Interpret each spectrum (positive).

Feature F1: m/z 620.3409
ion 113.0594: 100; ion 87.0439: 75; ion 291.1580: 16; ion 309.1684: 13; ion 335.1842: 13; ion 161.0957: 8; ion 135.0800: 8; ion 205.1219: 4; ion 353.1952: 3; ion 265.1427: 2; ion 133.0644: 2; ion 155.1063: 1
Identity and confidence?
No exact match. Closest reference: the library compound, C=C(C)C(=O)OCCOCCOCCOc1ccc(C(C)(C)c2ccc(OCCOCCOCCOC(=O)C(=C)C)cc2)cc1 ([M+NH4]+ 646.3586), shifted by -26.0157 (-C2H2). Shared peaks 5, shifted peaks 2. So [M+NH4]+ of C33H46O10. The link is tentative. Elutes at 5.5 min.
Fragment ions: m/z 353.1952 C19H29O6+; m/z 335.1842 C19H27O5+; m/z 309.1684 C17H25O5+; m/z 291.1580 C17H23O4+; m/z 265.1427 C15H21O4+; m/z 205.1219 C13H17O2+; m/z 161.0957 C11H13O+; m/z 135.0800 C9H11O+; m/z 113.0594 C6H9O2+; m/z 87.0439 C4H7O2+

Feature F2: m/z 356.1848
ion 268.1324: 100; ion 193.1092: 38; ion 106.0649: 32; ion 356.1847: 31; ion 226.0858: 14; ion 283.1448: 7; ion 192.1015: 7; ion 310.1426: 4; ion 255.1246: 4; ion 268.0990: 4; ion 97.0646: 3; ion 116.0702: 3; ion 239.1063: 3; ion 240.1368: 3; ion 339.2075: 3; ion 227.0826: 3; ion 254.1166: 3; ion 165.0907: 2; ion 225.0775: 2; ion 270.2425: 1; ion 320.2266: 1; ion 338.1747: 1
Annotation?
Ion formula C21H26NO4+; adduct and structure open. Confidence 0.99. Elutes at 5.5 min.
Fragment ions: m/z 356.1847 C21H26NO4+ precursor; m/z 268.1324 C17H18NO2+ (loss of C4H8O2); m/z 226.0858 C14H12NO2+ (loss of C7H14O2); m/z 193.1092 C11H15NO2+•; m/z 192.1015 C11H14NO2+ (loss of C10H12O2); m/z 106.0649 C7H8N+

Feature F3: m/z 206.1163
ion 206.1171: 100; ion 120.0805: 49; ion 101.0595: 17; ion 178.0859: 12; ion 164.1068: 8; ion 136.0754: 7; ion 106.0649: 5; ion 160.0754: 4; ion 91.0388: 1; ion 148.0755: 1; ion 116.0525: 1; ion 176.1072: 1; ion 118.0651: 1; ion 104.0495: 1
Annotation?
Ion formula C12H16NO2+; adduct and structure open. Confidence 0.99. Elutes at 5.5 min.
Fragment ions: m/z 206.1171 C12H16NO2+ precursor; m/z 178.0859 C10H12NO2+ (loss of C2H4); m/z 164.1068 C10H14NO+ (loss of C2H2O); m/z 160.0754 C10H10NO+ (loss of C2H6O); m/z 136.0754 C8H10NO+ (loss of C4H6O); m/z 120.0805 C8H10N+ (loss of C4H6O2); m/z 106.0649 C7H8N+ (loss of C5H8O2); m/z 101.0595 C5H9O2+ (loss of C7H7N)

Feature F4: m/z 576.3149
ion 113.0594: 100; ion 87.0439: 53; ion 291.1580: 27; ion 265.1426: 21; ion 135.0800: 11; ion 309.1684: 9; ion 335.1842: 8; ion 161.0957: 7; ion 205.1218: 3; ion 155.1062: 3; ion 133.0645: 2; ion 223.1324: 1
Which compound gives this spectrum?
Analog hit: a known compound | C=C(C)C(=O)OCCOCCOCCOc1ccc(C(C)(C)c2ccc(OCCOCCOCCOC(=O)C(=C)C)cc2)cc1 | [M+NH4]+ | delta -70.0419 | -C4H6O. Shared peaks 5, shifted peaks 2. Formula C31H42O9, [M+NH4]+. The scaffold is a hypothesis. Elutes at 5.5 min.
Fragment ions: m/z 335.1842 C19H27O5+; m/z 309.1684 C17H25O5+; m/z 291.1580 C17H23O4+; m/z 265.1426 C15H21O4+; m/z 205.1218 C13H17O2+; m/z 161.0957 C11H13O+; m/z 135.0800 C9H11O+; m/z 113.0594 C6H9O2+; m/z 87.0439 C4H7O2+

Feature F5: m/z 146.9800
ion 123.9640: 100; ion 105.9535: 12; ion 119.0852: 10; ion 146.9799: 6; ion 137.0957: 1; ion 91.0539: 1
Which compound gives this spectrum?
Not annotated. Elutes at 5.5 min.

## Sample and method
Organism: Homo sapiens
Instrument: Q Exactive
Extract: methanol-water (1:1)
Clinical group: no disease reported
Material: tooth powder
Method: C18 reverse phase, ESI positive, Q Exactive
Dataset: phase2 1000 teeth
Tags: Teeth, Stains
Accession: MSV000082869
